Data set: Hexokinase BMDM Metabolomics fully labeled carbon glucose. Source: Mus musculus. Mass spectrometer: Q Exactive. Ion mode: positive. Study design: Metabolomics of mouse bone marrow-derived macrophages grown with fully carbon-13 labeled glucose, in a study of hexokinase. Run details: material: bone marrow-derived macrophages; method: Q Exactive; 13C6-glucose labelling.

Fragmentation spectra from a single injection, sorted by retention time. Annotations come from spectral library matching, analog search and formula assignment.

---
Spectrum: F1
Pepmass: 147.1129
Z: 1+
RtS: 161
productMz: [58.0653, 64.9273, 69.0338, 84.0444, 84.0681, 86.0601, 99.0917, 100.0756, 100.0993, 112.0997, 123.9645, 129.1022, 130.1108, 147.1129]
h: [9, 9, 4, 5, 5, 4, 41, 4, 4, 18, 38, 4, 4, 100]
label: ["C3H8N+ loss of C3H7NO2", null, "C4H5O+ loss of C2H10N2O", "C4H6NO+ loss of C2H9NO", null, "C4H8NO+ loss of C2H7NO", "C5H11N2+ loss of CH4O2", "C5H10NO+ loss of CH5NO", null, null, null, "C6H13N2O+ loss of H2O", null, "C6H15N2O2+ (precursor)"]
Annotation: The ion is C6H15N2O2+. (p = 1.00)

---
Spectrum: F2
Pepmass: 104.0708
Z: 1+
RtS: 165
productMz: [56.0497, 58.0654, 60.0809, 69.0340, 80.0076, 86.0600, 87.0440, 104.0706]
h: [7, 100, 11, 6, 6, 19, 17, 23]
label: ["C3H6N+ loss of CH4O2", "C3H8N+ loss of CH2O2", "C3H10N+ loss of CO2", "C4H5O+ loss of H2O + NH3", null, "C4H8NO+ loss of H2O", "C4H7O2+ loss of NH3", "C4H10NO2+ (precursor)"]
Annotation: Ion C4H10NO2+, likely [M+H]+ of C4H9NO2; structure open. (p = 0.88)

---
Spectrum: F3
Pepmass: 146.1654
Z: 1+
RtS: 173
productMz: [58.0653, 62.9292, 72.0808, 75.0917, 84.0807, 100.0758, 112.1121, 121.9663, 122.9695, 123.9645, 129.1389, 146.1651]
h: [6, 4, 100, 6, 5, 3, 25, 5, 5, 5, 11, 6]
label: ["C3H8N+ loss of C4H12N2", null, "C4H10N+ (piece *CCCCN)", "C3H11N2+ loss of C4H9N", null, null, null, null, null, null, "C7H17N2+ loss of NH3", "C7H20N3+ (precursor)"]
Annotation: [M+H]+, C7H19N3, NCCCCNCCCN, spermidine [level 2]

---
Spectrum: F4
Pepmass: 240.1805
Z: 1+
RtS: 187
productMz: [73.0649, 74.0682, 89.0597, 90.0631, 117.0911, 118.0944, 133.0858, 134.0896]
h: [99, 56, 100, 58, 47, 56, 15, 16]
label: ["C4H9O+", null, "C4H9O2+", null, "C6H13O2+", null, null, null]
Annotation: The ion is C10H26NO5+. Another ion of the same compound would help confirm this. (p = 0.97)

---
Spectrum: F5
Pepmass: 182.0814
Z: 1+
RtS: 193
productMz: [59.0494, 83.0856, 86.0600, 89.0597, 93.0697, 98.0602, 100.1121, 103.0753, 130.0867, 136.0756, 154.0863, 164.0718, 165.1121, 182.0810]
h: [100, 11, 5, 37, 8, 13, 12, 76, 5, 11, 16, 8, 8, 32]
label: ["C3H7O+", "C6H11+ loss of C3HNO3", "C4H8NO+ loss of C5H4O2", "C4H9O2+ loss of C5H3NO", "C7H9+ loss of C2H3NO3", "C5H8NO+ loss of C4H4O2", null, null, null, "C8H10NO+ loss of CH2O2", "C8H12NO2+ loss of CO", null, null, "C9H12NO3+ (precursor)"]
Annotation: The ion is C9H12NO3+. (p = 0.99)

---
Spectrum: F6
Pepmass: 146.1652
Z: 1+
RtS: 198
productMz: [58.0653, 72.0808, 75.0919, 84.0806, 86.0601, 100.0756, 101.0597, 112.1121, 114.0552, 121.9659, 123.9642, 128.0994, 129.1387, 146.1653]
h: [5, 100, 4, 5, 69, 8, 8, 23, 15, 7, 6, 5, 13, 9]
label: ["C3H8N+ loss of C4H12N2", "C4H10N+ loss of C3H10N2", null, null, null, null, null, null, null, null, null, null, "C7H17N2+ loss of NH3", "C7H20N3+ (precursor)"]
Annotation: [M+H]+ of C7H19N3: spermidine, NCCCCNCCCN, or an isomer much like it. Class: Organonitrogen compounds. (p = 0.90).
Candidates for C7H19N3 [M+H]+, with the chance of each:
- spermidine, NCCCCNCCCN 45%
- none of these 55%

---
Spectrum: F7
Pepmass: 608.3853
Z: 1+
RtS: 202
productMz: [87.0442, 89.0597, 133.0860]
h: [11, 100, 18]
label: ["C4H7O2+", "C4H9O2+ (piece *CCOCCO)", "C6H13O3+ (piece *CCOCCOCCO)"]
Annotation: HO-PEG13-OH, OCCOCCOCCOCCOCCOCCOCCOCCOCCOCCOCCOCCOCCO; C26H54O14, [M+NH4]+. No standard was run. Class: Organooxygen compounds. (p = 0.95).
Candidates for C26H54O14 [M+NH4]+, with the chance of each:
- HO-PEG13-OH, OCCOCCOCCOCCOCCOCCOCCOCCOCCOCCOCCOCCOCCO 95%
- none of these 5%

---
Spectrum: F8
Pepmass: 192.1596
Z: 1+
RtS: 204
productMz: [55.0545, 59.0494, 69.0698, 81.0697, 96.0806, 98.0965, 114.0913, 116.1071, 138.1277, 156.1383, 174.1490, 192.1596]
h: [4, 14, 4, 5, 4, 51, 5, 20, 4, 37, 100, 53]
label: [null, "C3H7O+", null, "C6H9+", "C6H10N+ loss of C3H12O3", "C6H12N+ loss of C3H10O3", "C6H12NO+ loss of C3H10O2", "C6H14NO+ loss of C3H8O2", "C9H16N+ loss of 3 H2O", "C9H18NO+ loss of 2 H2O", "C9H20NO2+ loss of H2O", "C9H22NO3+ (precursor)"]
Annotation: C9H21NO3, seen as [M+H]+. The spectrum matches Triisopropanolamine, CC(O)CN(CC(C)O)CC(C)O (MSI level 2).

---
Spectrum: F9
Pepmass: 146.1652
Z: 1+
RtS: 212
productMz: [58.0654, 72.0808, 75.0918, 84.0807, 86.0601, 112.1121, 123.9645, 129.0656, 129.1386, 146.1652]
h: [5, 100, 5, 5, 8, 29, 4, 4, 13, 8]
label: ["C3H8N+ loss of C4H12N2", "C4H10N+ (piece *CCCCN)", "C3H11N2+ loss of C4H9N", null, null, null, null, null, "C7H17N2+ loss of NH3", "C7H20N3+ (precursor)"]
Annotation: spermidine, C7H19N3, [M+H]+, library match (level 2). SMILES NCCCCNCCCN

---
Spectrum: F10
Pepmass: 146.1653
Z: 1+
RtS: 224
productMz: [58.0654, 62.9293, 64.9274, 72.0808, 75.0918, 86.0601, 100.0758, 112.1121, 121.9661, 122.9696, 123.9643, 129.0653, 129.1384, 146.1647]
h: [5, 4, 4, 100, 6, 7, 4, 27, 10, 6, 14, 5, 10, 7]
label: ["C3H8N+ loss of C4H12N2", null, null, "C4H10N+ loss of C3H10N2", "C3H11N2+ loss of C4H9N", null, null, null, null, null, null, null, "C7H17N2+ loss of NH3", "C7H20N3+ (precursor)"]
Annotation: [M+H]+ of C7H19N3: spermidine, NCCCCNCCCN, or an isomer much like it. (p = 0.93).
Candidates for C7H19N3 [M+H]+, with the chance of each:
- spermidine, NCCCCNCCCN 47%
- none of these 53%

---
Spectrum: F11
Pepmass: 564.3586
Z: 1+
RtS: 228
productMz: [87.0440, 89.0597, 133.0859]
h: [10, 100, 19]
label: ["C4H7O2+", "C4H9O2+", "C6H13O3+"]
Annotation: [M+NH4]+ of C24H50O13. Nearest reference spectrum dodecaethylene glycol, OCCOCCOCCOCCOCCOCCOCCOCCOCCOCCOCCOCCO; the fit is partial, so an isomer is as likely.

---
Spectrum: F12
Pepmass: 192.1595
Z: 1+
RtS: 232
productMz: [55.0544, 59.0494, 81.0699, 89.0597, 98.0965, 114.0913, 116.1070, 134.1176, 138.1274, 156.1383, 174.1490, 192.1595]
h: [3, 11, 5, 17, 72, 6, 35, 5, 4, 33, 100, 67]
label: [null, "C3H7O+", "C6H9+", null, "C6H12N+ loss of C3H10O3", "C6H12NO+ loss of C3H10O2", "C6H14NO+ loss of C3H8O2", null, "C9H16N+ loss of 3 H2O", "C9H18NO+ loss of 2 H2O", "C9H20NO2+ loss of H2O", "C9H22NO3+ (precursor)"]
Annotation: C9H21NO3, seen as [M+H]+. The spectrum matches Triisopropanolamine, CC(O)CN(CC(C)O)CC(C)O (MSI level 2).

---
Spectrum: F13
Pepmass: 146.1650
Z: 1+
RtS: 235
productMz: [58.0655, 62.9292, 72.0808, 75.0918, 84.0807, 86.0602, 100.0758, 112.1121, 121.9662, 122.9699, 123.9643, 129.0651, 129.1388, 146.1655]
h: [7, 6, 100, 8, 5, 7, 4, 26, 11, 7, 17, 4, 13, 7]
label: ["C3H8N+ loss of C4H12N2", null, "C4H10N+ loss of C3H10N2", "C3H11N2+ loss of C4H9N", null, null, null, null, null, null, null, null, "C7H17N2+ loss of NH3", "C7H20N3+ (precursor)"]
Annotation: [M+H]+ of C7H19N3: spermidine, NCCCCNCCCN, or an isomer much like it. (p = 0.93).
Candidates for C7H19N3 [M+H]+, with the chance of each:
- spermidine, NCCCCNCCCN 47%
- none of these 53%

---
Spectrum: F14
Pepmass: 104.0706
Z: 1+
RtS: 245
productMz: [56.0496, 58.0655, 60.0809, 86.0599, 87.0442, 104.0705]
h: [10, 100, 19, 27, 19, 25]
label: ["C3H6N+ loss of CH4O2", "C3H8N+ loss of CH2O2", "C3H10N+ loss of CO2", "C4H8NO+ loss of H2O", "C4H7O2+ loss of NH3", "C4H10NO2+ (precursor)"]
Annotation: Ion C4H10NO2+, likely [M+H]+ of C4H9NO2; structure open. (p = 0.89)

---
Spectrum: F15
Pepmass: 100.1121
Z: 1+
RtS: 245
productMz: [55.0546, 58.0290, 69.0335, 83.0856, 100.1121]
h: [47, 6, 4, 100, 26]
label: ["C4H7+ loss of C2H7N", null, null, "C6H11+ loss of NH3", "C6H14N+ (precursor)"]
Annotation: The ion is C6H14N+. (p = 1.00)

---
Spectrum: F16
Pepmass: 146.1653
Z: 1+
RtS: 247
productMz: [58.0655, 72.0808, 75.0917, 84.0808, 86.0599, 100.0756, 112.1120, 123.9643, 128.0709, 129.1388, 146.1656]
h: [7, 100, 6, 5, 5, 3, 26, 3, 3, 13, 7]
label: ["C3H8N+ loss of C4H12N2", "C4H10N+ (piece *CCCCN)", "C3H11N2+ loss of C4H9N", null, null, null, null, null, null, "C7H17N2+ loss of NH3", "C7H20N3+ (precursor)"]
Annotation: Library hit: spermidine; C7H19N3; [M+H]+; C(CCN)CNCCCN.

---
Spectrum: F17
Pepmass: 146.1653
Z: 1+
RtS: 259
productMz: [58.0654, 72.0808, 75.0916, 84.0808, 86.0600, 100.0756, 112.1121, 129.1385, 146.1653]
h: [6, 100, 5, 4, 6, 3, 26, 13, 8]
label: ["C3H8N+ loss of C4H12N2", "C4H10N+ (piece *CCCCN)", "C3H11N2+ loss of C4H9N", null, null, null, null, "C7H17N2+ loss of NH3", "C7H20N3+ (precursor)"]
Annotation: Putatively spermidine (C7H19N3, [M+H]+): N(CCCN)CCCCN

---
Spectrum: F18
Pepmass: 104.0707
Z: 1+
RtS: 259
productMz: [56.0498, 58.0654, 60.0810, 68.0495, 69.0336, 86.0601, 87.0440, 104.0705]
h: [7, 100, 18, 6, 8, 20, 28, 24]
label: ["C3H6N+ loss of CH4O2", "C3H8N+ loss of CH2O2", "C3H10N+ loss of CO2", "C4H6N+ loss of 2 H2O", "C4H5O+ loss of H2O + NH3", "C4H8NO+ loss of H2O", "C4H7O2+ loss of NH3", "C4H10NO2+ (precursor)"]
Annotation: The ion is C4H10NO2+. (p = 1.00)

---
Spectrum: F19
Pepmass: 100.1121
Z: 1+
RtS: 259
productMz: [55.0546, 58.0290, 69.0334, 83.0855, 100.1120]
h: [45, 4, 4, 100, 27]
label: ["C4H7+ loss of C2H7N", null, null, "C6H11+ loss of NH3", "C6H14N+ (precursor)"]
Annotation: The ion is C6H14N+. (p = 1.00)

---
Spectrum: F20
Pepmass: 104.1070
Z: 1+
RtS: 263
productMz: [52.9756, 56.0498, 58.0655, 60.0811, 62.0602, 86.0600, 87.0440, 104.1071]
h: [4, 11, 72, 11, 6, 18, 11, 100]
label: [null, "C3H6N+ loss of C2H8O", "C3H8N+ loss of C2H6O", "C3H10N+ loss of C2H4O", "C2H8NO+ loss of C3H6", null, null, "C5H14NO+ (precursor)"]
Annotation: The ion is C5H14NO+. Class: Organonitrogen compounds. (p = 1.00)

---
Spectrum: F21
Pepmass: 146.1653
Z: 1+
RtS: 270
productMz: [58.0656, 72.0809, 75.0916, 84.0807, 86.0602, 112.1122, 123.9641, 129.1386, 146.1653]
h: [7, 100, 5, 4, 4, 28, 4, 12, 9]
label: ["C3H8N+ loss of C4H12N2", "C4H10N+ (piece *CCCCN)", "C3H11N2+ loss of C4H9N", null, null, null, null, "C7H17N2+ loss of NH3", "C7H20N3+ (precursor)"]
Annotation: [M+H]+, C7H19N3, NCCCCNCCCN, spermidine [level 2]

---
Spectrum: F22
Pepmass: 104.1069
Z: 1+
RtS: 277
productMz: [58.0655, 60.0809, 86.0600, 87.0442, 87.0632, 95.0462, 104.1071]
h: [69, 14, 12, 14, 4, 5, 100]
label: ["C3H8N+ loss of C2H6O", "C3H10N+ loss of C2H4O", null, null, null, null, "C5H14NO+ (precursor)"]
Annotation: The ion is C5H14NO+. (p = 1.00)

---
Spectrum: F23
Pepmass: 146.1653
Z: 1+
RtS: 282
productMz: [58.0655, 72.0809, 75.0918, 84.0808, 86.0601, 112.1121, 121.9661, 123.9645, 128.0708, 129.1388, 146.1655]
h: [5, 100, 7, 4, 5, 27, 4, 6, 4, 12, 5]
label: ["C3H8N+ loss of C4H12N2", "C4H10N+ (piece *CCCCN)", "C3H11N2+ loss of C4H9N", null, null, null, null, null, null, "C7H17N2+ loss of NH3", "C7H20N3+ (precursor)"]
Annotation: Level 2: spermidine | C7H19N3 | [M+H]+ | NCCCCNCCCN

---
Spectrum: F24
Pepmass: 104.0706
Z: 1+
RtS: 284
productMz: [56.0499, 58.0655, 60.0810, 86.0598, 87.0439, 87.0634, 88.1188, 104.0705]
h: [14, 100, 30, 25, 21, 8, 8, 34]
label: ["C3H6N+ loss of CH4O2", "C3H8N+ loss of CH2O2", "C3H10N+ loss of CO2", "C4H8NO+ loss of H2O", "C4H7O2+ loss of NH3", null, null, "C4H10NO2+ (precursor)"]
Annotation: Ion C4H10NO2+, likely [M+H]+ of C4H9NO2; structure open. (p = 0.89)

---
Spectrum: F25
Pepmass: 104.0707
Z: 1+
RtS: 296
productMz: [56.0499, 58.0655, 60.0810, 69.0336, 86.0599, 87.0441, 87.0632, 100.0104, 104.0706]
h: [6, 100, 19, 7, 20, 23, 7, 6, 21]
label: ["C3H6N+ loss of CH4O2", "C3H8N+ loss of CH2O2", "C3H10N+ loss of CO2", "C4H5O+ loss of H2O + NH3", "C4H8NO+ loss of H2O", "C4H7O2+ loss of NH3", null, null, "C4H10NO2+ (precursor)"]
Annotation: The ion is C4H10NO2+. (p = 1.00)

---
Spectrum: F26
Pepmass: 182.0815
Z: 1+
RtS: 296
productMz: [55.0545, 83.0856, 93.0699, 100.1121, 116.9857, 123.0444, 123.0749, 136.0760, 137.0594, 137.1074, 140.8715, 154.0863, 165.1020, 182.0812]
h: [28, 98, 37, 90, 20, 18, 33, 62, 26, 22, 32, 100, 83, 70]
label: ["C4H7+", "C6H11+ loss of C3HNO3", "C7H9+ loss of C2H3NO3", null, null, "C7H7O2+ loss of C2H5NO", null, "C8H10NO+ loss of CH2O2", "C8H9O2+ loss of CH3NO", null, null, "C8H12NO2+ loss of CO", null, "C9H12NO3+ (precursor)"]
Annotation: The ion is C9H12NO3+. (p = 0.96)

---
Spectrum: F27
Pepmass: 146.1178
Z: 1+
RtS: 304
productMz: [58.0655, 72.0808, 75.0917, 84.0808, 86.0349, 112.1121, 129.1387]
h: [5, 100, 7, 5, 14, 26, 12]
label: ["C3H8N+ loss of C4H8O2", "C4H10N+ loss of C3H6O2", null, "C5H10N+ loss of C2H6O2", null, null, null]
Annotation: The ion is C7H16NO2+. (p = 1.00)

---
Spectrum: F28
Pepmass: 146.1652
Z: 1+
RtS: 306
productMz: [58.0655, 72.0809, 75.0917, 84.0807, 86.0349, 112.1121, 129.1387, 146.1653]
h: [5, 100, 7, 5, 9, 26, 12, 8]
label: ["C3H8N+ loss of C4H12N2", "C4H10N+ (piece *CCCCN)", "C3H11N2+ loss of C4H9N", null, null, null, "C7H17N2+ loss of NH3", "C7H20N3+ (precursor)"]
Annotation: Neutral formula C7H19N3 ([M+H]+); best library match spermidine, SMILES NCCCCNCCCN.

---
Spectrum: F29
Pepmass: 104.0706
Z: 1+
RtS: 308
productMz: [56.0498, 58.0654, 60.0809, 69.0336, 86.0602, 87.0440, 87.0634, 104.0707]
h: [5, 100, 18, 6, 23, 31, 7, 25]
label: ["C3H6N+ loss of CH4O2", "C3H8N+ loss of CH2O2", "C3H10N+ loss of CO2", "C4H5O+ loss of H2O + NH3", "C4H8NO+ loss of H2O", "C4H7O2+ loss of NH3", null, "C4H10NO2+ (precursor)"]
Annotation: The ion is C4H10NO2+. (p = 1.00)

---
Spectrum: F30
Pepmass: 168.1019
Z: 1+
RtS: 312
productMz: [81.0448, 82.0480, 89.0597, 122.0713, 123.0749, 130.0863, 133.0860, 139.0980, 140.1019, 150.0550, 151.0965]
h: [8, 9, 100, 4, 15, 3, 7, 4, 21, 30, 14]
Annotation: The ion is C9H14NO2+. (p = 1.00)
